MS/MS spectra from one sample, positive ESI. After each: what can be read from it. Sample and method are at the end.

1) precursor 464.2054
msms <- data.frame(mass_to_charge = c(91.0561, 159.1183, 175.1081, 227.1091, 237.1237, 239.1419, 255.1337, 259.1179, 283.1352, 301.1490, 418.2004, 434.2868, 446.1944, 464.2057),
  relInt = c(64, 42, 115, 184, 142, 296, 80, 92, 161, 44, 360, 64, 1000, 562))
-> The ion is C27H30NO6+. Observed at 5.2 min.
Peaks: 239.1419 C17H19O+ | 259.1179 C12H19O6+ | 283.1352 C21H17N+• | 418.2004 C26H28NO4+ | 446.1944 C27H28NO5+ | 464.2057 precursor

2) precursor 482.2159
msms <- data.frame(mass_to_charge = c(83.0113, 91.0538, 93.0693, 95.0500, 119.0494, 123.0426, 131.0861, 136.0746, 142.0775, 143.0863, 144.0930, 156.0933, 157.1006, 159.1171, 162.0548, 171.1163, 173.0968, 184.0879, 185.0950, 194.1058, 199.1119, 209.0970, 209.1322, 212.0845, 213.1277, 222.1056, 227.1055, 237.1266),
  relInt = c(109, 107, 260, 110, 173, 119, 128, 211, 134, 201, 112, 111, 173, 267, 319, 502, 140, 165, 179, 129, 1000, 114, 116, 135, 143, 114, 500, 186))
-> The ion is C27H32NO7+. Observed at 5.1 min.
Peaks: 91.0538 C7H7+ | 93.0693 C7H9+ | 95.0500 C6H7O+ | 119.0494 C8H7O+ | 131.0861 C10H11+ | 136.0746 C8H10NO+ | 142.0775 C11H10+• | 143.0863 C11H11+ | 144.0930 C11H12+• | 156.0933 C12H12+• | 157.1006 C12H13+ | 159.1171 C12H15+ | 162.0548 C9H8NO2+ | 171.1163 C13H15+ | 173.0968 C12H13O+ | 184.0879 C13H12O+• | 185.0950 C13H13O+ | 199.1119 C14H15O+ | 209.0970 C15H13O+ | 209.1322 C16H17+ | 213.1277 C15H17O+ | 227.1055 C15H15O2+ | 237.1266 C17H17O+

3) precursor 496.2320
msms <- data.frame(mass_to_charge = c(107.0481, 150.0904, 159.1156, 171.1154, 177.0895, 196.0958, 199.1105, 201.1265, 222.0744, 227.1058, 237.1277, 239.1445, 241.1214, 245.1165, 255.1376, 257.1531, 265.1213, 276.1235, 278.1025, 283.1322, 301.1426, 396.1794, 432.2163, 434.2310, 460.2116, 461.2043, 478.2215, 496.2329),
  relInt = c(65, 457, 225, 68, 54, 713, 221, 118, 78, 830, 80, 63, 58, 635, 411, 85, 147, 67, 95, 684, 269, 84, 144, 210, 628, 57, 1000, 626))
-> The ion is C28H34NO7+. Observed at 5.3 min.
Peaks: 107.0481 C7H7O+ | 150.0904 C9H12NO+ | 159.1156 C12H15+ | 171.1154 C13H15+ | 177.0895 C11H13O2+ | 196.0958 C10H14NO3+ | 199.1105 C14H15O+ | 201.1265 C14H17O+ | 222.0744 C11H12NO4+ | 227.1058 C15H15O2+ | 237.1277 C17H17O+ | 241.1214 C16H17O2+ | 245.1165 C15H17O3+ | 255.1376 C17H19O2+ | 257.1531 C17H21O2+ | 265.1213 C18H17O2+ | 276.1235 C15H18NO4+ | 278.1025 C14H16NO5+ | 283.1322 C18H19O3+ | 301.1426 C18H21O4+ | 396.1794 C23H26NO5+ | 432.2163 C27H30NO4+ | 434.2310 C27H32NO4+ | 460.2116 C28H30NO5+ | 478.2215 C28H32NO6+ | 496.2329 precursor

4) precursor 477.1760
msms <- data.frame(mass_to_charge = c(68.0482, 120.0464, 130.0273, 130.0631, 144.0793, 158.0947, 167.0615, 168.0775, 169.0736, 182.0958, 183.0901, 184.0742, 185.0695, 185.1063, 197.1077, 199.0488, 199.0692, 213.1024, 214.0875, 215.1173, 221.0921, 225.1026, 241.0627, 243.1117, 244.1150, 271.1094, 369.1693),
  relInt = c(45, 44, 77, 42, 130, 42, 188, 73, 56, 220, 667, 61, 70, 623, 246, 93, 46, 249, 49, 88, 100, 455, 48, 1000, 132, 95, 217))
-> Likely formula C25H24N4O6 ([M+H]+, ion C25H25N4O6+). Observed at 5.2 min.
Possible structures for C25H24N4O6 [M+H]+ (probability): 0.17 CC(=O)c1nc2ccccc2c(=O)n1C(CC1(O)c2ccccc2N2C(=O)C(C)(C)NC21)C(=O)O | 0.83 other
Peaks: 182.0958 C13H12N+ | 185.0695 C11H9N2O+ | 185.1063 C12H13N2+ | 197.1077 C13H13N2+ | 199.0488 C11H7N2O2+ | 213.1024 C13H13N2O+ | 215.1173 C13H15N2O+ | 221.0921 C11H13N2O3+ | 225.1026 C14H13N2O+ | 243.1117 C14H15N2O2+

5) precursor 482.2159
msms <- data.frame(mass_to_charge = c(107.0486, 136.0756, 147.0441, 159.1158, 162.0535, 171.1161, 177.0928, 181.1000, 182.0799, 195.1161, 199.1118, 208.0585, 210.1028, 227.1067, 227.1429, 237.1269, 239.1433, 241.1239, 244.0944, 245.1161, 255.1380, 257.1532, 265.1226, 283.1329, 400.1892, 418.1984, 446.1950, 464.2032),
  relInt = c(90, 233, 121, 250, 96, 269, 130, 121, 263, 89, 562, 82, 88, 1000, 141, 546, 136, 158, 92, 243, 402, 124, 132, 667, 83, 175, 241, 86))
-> Likely formula C27H31NO7 ([M+H]+, ion C27H32NO7+). Observed at 5.3 min.
Peaks: 107.0486 C7H7O+ | 136.0756 C8H10NO+ | 147.0441 C9H7O2+ | 159.1158 C12H15+ | 171.1161 C13H15+ | 181.1000 C14H13+ | 182.0799 C9H12NO3+ | 195.1161 C15H15+ | 199.1118 C14H15O+ | 227.1067 C15H15O2+ | 227.1429 C16H19O+ | 237.1269 C17H17O+ | 239.1433 C17H19O+ | 245.1161 C15H17O3+ | 255.1380 C17H19O2+ | 257.1532 C17H21O2+ | 265.1226 C18H17O2+ | 283.1329 C18H19O3+ | 400.1892 C26H26NO3+ | 446.1950 C27H28NO5+ | 464.2032 C27H30NO6+

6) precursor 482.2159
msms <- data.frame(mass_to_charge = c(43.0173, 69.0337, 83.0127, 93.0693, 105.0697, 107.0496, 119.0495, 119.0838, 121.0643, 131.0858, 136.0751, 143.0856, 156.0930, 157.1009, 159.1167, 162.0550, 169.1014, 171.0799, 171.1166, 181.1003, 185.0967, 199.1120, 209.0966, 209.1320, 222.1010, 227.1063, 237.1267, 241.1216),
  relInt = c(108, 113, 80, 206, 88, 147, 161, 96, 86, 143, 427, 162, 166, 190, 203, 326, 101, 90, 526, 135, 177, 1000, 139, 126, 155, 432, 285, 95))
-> The ion is C27H32NO7+. Observed at 5.2 min.
Peaks: 43.0173 C2H3O+ | 69.0337 C4H5O+ | 83.0127 C4H3O2+ | 93.0693 C7H9+ | 105.0697 C8H9+ | 107.0496 C7H7O+ | 119.0495 C8H7O+ | 121.0643 C8H9O+ | 131.0858 C10H11+ | 136.0751 C8H10NO+ | 143.0856 C11H11+ | 156.0930 C12H12+• | 157.1009 C12H13+ | 159.1167 C12H15+ | 162.0550 C9H8NO2+ | 169.1014 C13H13+ | 171.0799 C12H11O+ | 171.1166 C13H15+ | 181.1003 C14H13+ | 185.0967 C13H13O+ | 199.1120 C14H15O+ | 209.0966 C15H13O+ | 209.1320 C16H17+ | 227.1063 C15H15O2+ | 237.1267 C17H17O+ | 241.1216 C16H17O2+

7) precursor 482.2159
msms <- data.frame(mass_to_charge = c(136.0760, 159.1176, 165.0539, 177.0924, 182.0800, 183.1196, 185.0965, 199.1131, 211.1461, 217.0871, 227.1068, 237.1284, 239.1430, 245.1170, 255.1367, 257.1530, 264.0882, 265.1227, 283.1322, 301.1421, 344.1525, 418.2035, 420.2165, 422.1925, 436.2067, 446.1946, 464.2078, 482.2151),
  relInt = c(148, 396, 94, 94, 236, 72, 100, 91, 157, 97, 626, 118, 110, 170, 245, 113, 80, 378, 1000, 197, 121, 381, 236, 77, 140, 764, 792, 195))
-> The ion is C27H32NO7+. Observed at 5.3 min.
Peaks: 136.0760 C8H10NO+ | 159.1176 C12H15+ | 165.0539 C9H9O3+ | 182.0800 C9H12NO3+ | 185.0965 C13H13O+ | 227.1068 C15H15O2+ | 237.1284 C17H17O+ | 239.1430 C17H19O+ | 245.1170 C15H17O3+ | 255.1367 C17H19O2+ | 257.1530 C17H21O2+ | 265.1227 C18H17O2+ | 283.1322 C18H19O3+ | 301.1421 C18H21O4+ | 418.2035 C26H28NO4+ | 420.2165 C26H30NO4+ | 446.1946 C27H28NO5+ | 464.2078 C27H30NO6+ | 482.2151 precursor

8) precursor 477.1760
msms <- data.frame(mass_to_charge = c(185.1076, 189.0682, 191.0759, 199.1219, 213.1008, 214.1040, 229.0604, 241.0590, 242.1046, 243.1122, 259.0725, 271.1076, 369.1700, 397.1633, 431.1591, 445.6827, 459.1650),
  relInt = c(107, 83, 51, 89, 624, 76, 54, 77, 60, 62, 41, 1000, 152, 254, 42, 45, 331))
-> Likely formula C25H24N4O6 ([M+H]+, ion C25H25N4O6+). Class: Carboxylic acids and derivatives. Observed at 5.2 min.
Possible structures for C25H24N4O6 [M+H]+ (probability): 0.23 CC(=O)c1nc2ccccc2c(=O)n1C(CC1(O)c2ccccc2N2C(=O)C(C)(C)NC21)C(=O)O | 0.77 other
Peaks: 185.1076 C12H13N2+ | 191.0759 C5H11N4O4+ | 199.1219 C13H15N2+ | 213.1008 C13H13N2O+ | 229.0604 C12H9N2O3+ | 241.0590 C13H9N2O3+ | 243.1122 C14H15N2O2+ | 259.0725 C13H11N2O4+ | 271.1076 C15H15N2O3+ | 459.1650 C25H23N4O5+

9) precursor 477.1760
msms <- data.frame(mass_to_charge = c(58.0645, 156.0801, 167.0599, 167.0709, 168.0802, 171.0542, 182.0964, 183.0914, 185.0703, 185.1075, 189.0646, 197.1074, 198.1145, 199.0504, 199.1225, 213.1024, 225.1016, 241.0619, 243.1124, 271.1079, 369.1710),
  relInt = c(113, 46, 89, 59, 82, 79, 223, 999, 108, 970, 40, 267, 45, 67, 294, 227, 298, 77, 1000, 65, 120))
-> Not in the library, but it fragments like Tryptoquivaline Q (CC1(C)NC2N(C1=O)c1ccccc1C2(O)CC(C(=O)O)n1cnc2ccccc2c1=O) offset by +42.0106 = +C2H2O. 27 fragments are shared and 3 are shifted. So [M+H]+ of C25H24N4O6. The scaffold is a hypothesis. Observed at 5.2 min.
Peaks: 156.0801 C11H10N+ | 167.0709 C9H11O3+ | 168.0802 C12H10N+ | 171.0542 C10H7N2O+ | 182.0964 C13H12N+ | 183.0914 C12H11N2+ | 185.0703 C11H9N2O+ | 185.1075 C12H13N2+ | 189.0646 C10H9N2O2+ | 197.1074 C13H13N2+ | 199.1225 C13H15N2+ | 213.1024 C13H13N2O+ | 225.1016 C14H13N2O+ | 243.1124 C14H15N2O2+ | 271.1079 C15H15N2O3+

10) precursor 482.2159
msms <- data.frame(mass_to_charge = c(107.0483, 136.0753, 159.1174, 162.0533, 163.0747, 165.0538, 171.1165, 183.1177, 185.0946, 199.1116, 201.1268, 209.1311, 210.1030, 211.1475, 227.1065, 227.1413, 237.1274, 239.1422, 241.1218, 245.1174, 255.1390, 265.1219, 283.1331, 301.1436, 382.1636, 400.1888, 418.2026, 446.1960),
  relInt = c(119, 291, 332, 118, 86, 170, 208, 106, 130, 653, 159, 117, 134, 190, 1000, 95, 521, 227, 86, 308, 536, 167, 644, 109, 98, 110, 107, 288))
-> Likely formula C27H31NO7 ([M+H]+, ion C27H32NO7+). Observed at 5.2 min.
Peaks: 107.0483 C7H7O+ | 136.0753 C8H10NO+ | 159.1174 C12H15+ | 163.0747 C10H11O2+ | 165.0538 C9H9O3+ | 171.1165 C13H15+ | 183.1177 C14H15+ | 185.0946 C13H13O+ | 199.1116 C14H15O+ | 201.1268 C14H17O+ | 209.1311 C16H17+ | 210.1030 C15H14O+• | 211.1475 C16H19+ | 227.1065 C15H15O2+ | 227.1413 C16H19O+ | 237.1274 C17H17O+ | 239.1422 C17H19O+ | 241.1218 C16H17O2+ | 245.1174 C15H17O3+ | 255.1390 C17H19O2+ | 265.1219 C18H17O2+ | 283.1331 C18H19O3+ | 301.1436 C18H21O4+ | 382.1636 C22H24NO5+ | 400.1888 C26H26NO3+ | 418.2026 C26H28NO4+ | 446.1960 C27H28NO5+

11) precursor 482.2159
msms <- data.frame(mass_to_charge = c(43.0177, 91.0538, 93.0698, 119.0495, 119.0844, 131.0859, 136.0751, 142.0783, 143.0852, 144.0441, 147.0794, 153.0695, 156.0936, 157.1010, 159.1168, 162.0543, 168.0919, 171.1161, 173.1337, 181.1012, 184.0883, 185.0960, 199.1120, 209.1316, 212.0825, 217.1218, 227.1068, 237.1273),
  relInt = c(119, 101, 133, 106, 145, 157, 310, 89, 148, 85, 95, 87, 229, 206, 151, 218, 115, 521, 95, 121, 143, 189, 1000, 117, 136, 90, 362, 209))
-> The ion is C27H32NO7+. Observed at 5.2 min.
Peaks: 43.0177 C2H3O+ | 91.0538 C7H7+ | 93.0698 C7H9+ | 119.0495 C8H7O+ | 119.0844 C9H11+ | 131.0859 C10H11+ | 136.0751 C8H10NO+ | 143.0852 C11H11+ | 144.0441 C9H6NO+ | 147.0794 C10H11O+ | 153.0695 C12H9+ | 156.0936 C12H12+• | 157.1010 C12H13+ | 159.1168 C12H15+ | 162.0543 C9H8NO2+ | 171.1161 C13H15+ | 181.1012 C14H13+ | 184.0883 C13H12O+• | 185.0960 C13H13O+ | 199.1120 C14H15O+ | 209.1316 C16H17+ | 212.0825 C14H12O2+• | 217.1218 C14H17O2+ | 227.1068 C15H15O2+ | 237.1273 C17H17O+

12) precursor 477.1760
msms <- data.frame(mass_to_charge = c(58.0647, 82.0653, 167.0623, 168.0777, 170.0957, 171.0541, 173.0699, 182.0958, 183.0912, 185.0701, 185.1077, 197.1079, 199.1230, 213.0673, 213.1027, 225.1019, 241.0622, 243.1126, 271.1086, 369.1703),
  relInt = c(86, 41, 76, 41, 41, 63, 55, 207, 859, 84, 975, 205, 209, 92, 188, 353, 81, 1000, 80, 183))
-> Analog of Tryptoquivaline Q (CC1(C)NC2N(C1=O)c1ccccc1C2(O)CC(C(=O)O)n1cnc2ccccc2c1=O); mass difference +42.0106, +C2H2O. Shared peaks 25, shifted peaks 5. So [M+H]+ of C25H24N4O6. The formula is firmer than the structure. Observed at 5.1 min.
Peaks: 170.0957 C12H12N+ | 171.0541 C10H7N2O+ | 173.0699 C10H9N2O+ | 182.0958 C13H12N+ | 183.0912 C12H11N2+ | 185.0701 C11H9N2O+ | 185.1077 C12H13N2+ | 197.1079 C13H13N2+ | 199.1230 C13H15N2+ | 213.1027 C13H13N2O+ | 225.1019 C14H13N2O+ | 243.1126 C14H15N2O2+ | 271.1086 C15H15N2O3+

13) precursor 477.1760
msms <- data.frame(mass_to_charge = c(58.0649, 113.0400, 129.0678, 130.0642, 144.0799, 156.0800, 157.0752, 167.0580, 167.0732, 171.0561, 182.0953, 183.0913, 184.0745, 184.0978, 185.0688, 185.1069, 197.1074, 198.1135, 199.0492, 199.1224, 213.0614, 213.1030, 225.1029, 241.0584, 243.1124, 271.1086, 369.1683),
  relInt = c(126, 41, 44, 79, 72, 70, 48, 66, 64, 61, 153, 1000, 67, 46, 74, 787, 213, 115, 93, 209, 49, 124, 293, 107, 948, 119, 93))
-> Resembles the [M+H]+ spectrum of Tryptoquivaline Q (CC1(C)NC2N(C1=O)c1ccccc1C2(O)CC(C(=O)O)n1cnc2ccccc2c1=O, m/z 435.1663); the precursor differs by +C2H2O. (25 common, 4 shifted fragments) Ion C25H25N4O6+, neutral C25H24N4O6. The link is tentative. Observed at 5.2 min.
Peaks: 130.0642 C9H8N+ | 144.0799 C10H10N+ | 156.0800 C11H10N+ | 157.0752 C10H9N2+ | 171.0561 C10H7N2O+ | 182.0953 C13H12N+ | 183.0913 C12H11N2+ | 184.0745 C12H10NO+ | 185.1069 C12H13N2+ | 197.1074 C13H13N2+ | 198.1135 C10H16NO3+ | 199.1224 C13H15N2+ | 213.0614 C7H9N4O4+ | 213.1030 C13H13N2O+ | 225.1029 C14H13N2O+ | 243.1124 C14H15N2O2+ | 271.1086 C15H15N2O3+

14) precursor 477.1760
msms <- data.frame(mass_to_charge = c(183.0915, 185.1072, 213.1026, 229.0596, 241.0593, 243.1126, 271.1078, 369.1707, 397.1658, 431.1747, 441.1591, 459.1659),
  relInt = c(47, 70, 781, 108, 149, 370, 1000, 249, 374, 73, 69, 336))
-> Likely formula C25H24N4O6 ([M+H]+, ion C25H25N4O6+). Observed at 5.1 min.
Possible structures for C25H24N4O6 [M+H]+ (probability): 0.23 CC(=O)c1nc2ccccc2c(=O)n1C(CC1(O)c2ccccc2N2C(=O)C(C)(C)NC21)C(=O)O | 0.77 other
Peaks: 183.0915 C12H11N2+ | 185.1072 C12H13N2+ | 213.1026 C13H13N2O+ | 229.0596 C12H9N2O3+ | 241.0593 C13H9N2O3+ | 243.1126 C14H15N2O2+ | 271.1078 C15H15N2O3+ | 459.1659 C25H23N4O5+

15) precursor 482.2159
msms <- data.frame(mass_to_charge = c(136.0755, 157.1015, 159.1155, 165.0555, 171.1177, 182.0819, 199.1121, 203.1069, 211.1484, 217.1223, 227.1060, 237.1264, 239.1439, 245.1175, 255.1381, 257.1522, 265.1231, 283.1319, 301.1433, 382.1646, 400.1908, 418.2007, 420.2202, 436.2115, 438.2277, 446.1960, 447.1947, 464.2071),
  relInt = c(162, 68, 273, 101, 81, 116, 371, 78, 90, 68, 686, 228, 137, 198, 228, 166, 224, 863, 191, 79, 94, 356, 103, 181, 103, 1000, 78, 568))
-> Likely formula C27H31NO7 ([M+H]+, ion C27H32NO7+). Observed at 5.1 min.
Possible structures for C27H31NO7 [M+H]+ (probability): 0.10 CC(C=CC(=O)C(C)C(=O)NC(Cc1ccc(O)cc1)C(=O)O)=CC=CC(C)=CC(C)=CC(=O)O (in silico) | 0.90 other
Peaks: 136.0755 C8H10NO+ | 157.1015 C12H13+ | 159.1155 C12H15+ | 171.1177 C13H15+ | 182.0819 C9H12NO3+ | 199.1121 C14H15O+ | 203.1069 C13H15O2+ | 211.1484 C16H19+ | 217.1223 C14H17O2+ | 227.1060 C15H15O2+ | 237.1264 C17H17O+ | 239.1439 C17H19O+ | 245.1175 C15H17O3+ | 255.1381 C17H19O2+ | 257.1522 C17H21O2+ | 265.1231 C18H17O2+ | 283.1319 C18H19O3+ | 301.1433 C18H21O4+ | 382.1646 C22H24NO5+ | 400.1908 C26H26NO3+ | 418.2007 C26H28NO4+ | 436.2115 C26H30NO5+ | 438.2277 C26H32NO5+ | 446.1960 C27H28NO5+ | 464.2071 C27H30NO6+

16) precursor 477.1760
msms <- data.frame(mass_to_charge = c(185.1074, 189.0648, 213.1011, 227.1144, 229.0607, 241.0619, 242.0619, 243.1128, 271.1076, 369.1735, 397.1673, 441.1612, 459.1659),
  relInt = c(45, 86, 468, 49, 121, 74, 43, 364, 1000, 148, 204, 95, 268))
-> Likely formula C25H24N4O6 ([M+H]+, ion C25H25N4O6+). Observed at 5.2 min.
Possible structures for C25H24N4O6 [M+H]+ (probability): 0.23 CC(=O)c1nc2ccccc2c(=O)n1C(CC1(O)c2ccccc2N2C(=O)C(C)(C)NC21)C(=O)O | 0.77 other
Peaks: 185.1074 C12H13N2+ | 189.0648 C10H9N2O2+ | 213.1011 C13H13N2O+ | 227.1144 C9H15N4O3+ | 229.0607 C12H9N2O3+ | 241.0619 C13H9N2O3+ | 243.1128 C14H15N2O2+ | 271.1076 C15H15N2O3+ | 397.1673 C24H21N4O2+ | 459.1659 C25H23N4O5+

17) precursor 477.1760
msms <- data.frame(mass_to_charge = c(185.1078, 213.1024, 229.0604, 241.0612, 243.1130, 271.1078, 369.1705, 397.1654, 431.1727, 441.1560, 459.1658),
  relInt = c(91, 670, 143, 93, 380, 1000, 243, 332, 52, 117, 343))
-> Likely formula C25H24N4O6 ([M+H]+, ion C25H25N4O6+). Observed at 5.2 min.
Possible structures for C25H24N4O6 [M+H]+ (probability): 0.23 CC(=O)c1nc2ccccc2c(=O)n1C(CC1(O)c2ccccc2N2C(=O)C(C)(C)NC21)C(=O)O | 0.77 other
Peaks: 185.1078 C12H13N2+ | 213.1024 C13H13N2O+ | 229.0604 C12H9N2O3+ | 241.0612 C13H9N2O3+ | 243.1130 C14H15N2O2+ | 271.1078 C15H15N2O3+ | 431.1727 C24H23N4O4+ | 441.1560 C25H21N4O4+ | 459.1658 C25H23N4O5+

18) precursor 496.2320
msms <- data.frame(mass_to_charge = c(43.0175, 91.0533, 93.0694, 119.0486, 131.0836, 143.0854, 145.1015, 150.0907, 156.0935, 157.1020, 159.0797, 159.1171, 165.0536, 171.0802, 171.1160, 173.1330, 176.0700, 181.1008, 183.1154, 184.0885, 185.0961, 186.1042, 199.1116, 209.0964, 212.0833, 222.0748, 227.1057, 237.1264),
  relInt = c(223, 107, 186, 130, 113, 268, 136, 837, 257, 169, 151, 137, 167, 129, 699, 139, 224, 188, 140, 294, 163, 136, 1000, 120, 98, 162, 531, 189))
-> The ion is C28H34NO7+. Observed at 5.3 min.
Peaks: 43.0175 C2H3O+ | 91.0533 C7H7+ | 93.0694 C7H9+ | 119.0486 C8H7O+ | 143.0854 C11H11+ | 145.1015 C11H13+ | 150.0907 C9H12NO+ | 156.0935 C12H12+• | 157.1020 C12H13+ | 159.0797 C11H11O+ | 159.1171 C12H15+ | 165.0536 C9H9O3+ | 171.0802 C12H11O+ | 171.1160 C13H15+ | 173.1330 C13H17+ | 176.0700 C10H10NO2+ | 181.1008 C14H13+ | 183.1154 C14H15+ | 184.0885 C13H12O+• | 185.0961 C13H13O+ | 186.1042 C13H14O+• | 199.1116 C14H15O+ | 209.0964 C15H13O+ | 222.0748 C11H12NO4+ | 227.1057 C15H15O2+ | 237.1264 C17H17O+

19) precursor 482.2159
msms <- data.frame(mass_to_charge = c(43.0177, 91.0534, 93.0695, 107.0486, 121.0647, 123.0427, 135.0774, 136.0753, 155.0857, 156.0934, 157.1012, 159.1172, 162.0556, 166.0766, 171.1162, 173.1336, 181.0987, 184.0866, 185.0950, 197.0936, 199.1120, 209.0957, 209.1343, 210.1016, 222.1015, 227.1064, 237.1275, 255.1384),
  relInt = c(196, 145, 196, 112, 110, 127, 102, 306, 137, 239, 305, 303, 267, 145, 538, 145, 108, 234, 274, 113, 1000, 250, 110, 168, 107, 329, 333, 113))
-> The ion is C27H32NO7+. Observed at 5.2 min.
Peaks: 43.0177 C2H3O+ | 91.0534 C7H7+ | 93.0695 C7H9+ | 107.0486 C7H7O+ | 121.0647 C8H9O+ | 136.0753 C8H10NO+ | 155.0857 C12H11+ | 156.0934 C12H12+• | 157.1012 C12H13+ | 159.1172 C12H15+ | 162.0556 C9H8NO2+ | 166.0766 C13H10+• | 171.1162 C13H15+ | 185.0950 C13H13O+ | 199.1120 C14H15O+ | 209.0957 C15H13O+ | 227.1064 C15H15O2+ | 237.1275 C17H17O+ | 255.1384 C17H19O2+

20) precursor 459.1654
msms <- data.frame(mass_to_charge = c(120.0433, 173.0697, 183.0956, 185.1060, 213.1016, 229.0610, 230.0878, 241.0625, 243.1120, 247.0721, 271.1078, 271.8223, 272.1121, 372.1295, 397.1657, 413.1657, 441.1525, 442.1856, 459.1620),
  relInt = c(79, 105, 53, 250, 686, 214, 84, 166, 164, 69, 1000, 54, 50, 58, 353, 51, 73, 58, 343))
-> The ion is C25H23N4O5+. Class: Carboxylic acids and derivatives. Observed at 5.2 min.
Possible structures (probability): 0.09 CC(=O)c1nc2ccccc2c(=O)n1C1CC2(OC1=O)c1ccccc1N1C(=O)C(C)(C)NC12 as [M+H]+ | 0.04 CC(=O)c1nc2ccccc2c(=O)n1C(CC1(O)c2ccccc2N2C(=O)C(C)(C)NC21)C(=O)O as [M+H-H2O]+ | 0.87 other
Peaks: 173.0697 C10H9N2O+ | 185.1060 C12H13N2+ | 213.1016 C13H13N2O+ | 229.0610 C12H9N2O3+ | 243.1120 C14H15N2O2+ | 247.0721 C12H11N2O4+ | 271.1078 C15H15N2O3+ | 397.1657 C24H21N4O2+ | 441.1525 C25H21N4O4+ | 459.1620 precursor

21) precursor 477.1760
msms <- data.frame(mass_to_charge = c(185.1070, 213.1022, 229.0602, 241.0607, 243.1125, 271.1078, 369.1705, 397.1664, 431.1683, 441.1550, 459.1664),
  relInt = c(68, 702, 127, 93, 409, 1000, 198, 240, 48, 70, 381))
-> Likely formula C25H24N4O6 ([M+H]+, ion C25H25N4O6+). Class: Carboxylic acids and derivatives. Observed at 5.1 min.
Possible structures for C25H24N4O6 [M+H]+ (probability): 0.23 CC(=O)c1nc2ccccc2c(=O)n1C(CC1(O)c2ccccc2N2C(=O)C(C)(C)NC21)C(=O)O | 0.77 other
Peaks: 185.1070 C12H13N2+ | 213.1022 C13H13N2O+ | 229.0602 C12H9N2O3+ | 241.0607 C13H9N2O3+ | 243.1125 C14H15N2O2+ | 271.1078 C15H15N2O3+ | 431.1683 C24H23N4O4+ | 441.1550 C25H21N4O4+ | 459.1664 C25H23N4O5+

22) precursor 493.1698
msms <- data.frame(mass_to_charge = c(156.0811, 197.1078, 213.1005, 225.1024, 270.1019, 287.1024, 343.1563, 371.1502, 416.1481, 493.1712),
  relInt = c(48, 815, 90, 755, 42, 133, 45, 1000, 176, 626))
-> Likely formula C25H24N4O7 ([M+H]+, ion C25H25N4O7+). Observed at 5.1 min.
Possible structures for C25H24N4O7 [M+H]+ (probability): 0.15 CC(=O)OC1(CC(C(=O)O)n2cnc3ccccc3c2=O)c2ccccc2N2C(=O)C(C)(C)N(O)C21 (in silico) | 0.06 CC(=O)ON1C2N(C(=O)C1(C)C)c1ccccc1C2(O)CC(C(=O)O)n1cnc2ccccc2c1=O (in silico) | 0.79 other
Peaks: 156.0811 C11H10N+ | 197.1078 C13H13N2+ | 213.1005 C13H13N2O+ | 225.1024 C14H13N2O+ | 270.1019 C18H12N3+ | 287.1024 C15H15N2O4+ | 493.1712 precursor

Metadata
Organism: Penicillium atrosanguineum
MS platform: 6545 Q-TOF LC/MS
Study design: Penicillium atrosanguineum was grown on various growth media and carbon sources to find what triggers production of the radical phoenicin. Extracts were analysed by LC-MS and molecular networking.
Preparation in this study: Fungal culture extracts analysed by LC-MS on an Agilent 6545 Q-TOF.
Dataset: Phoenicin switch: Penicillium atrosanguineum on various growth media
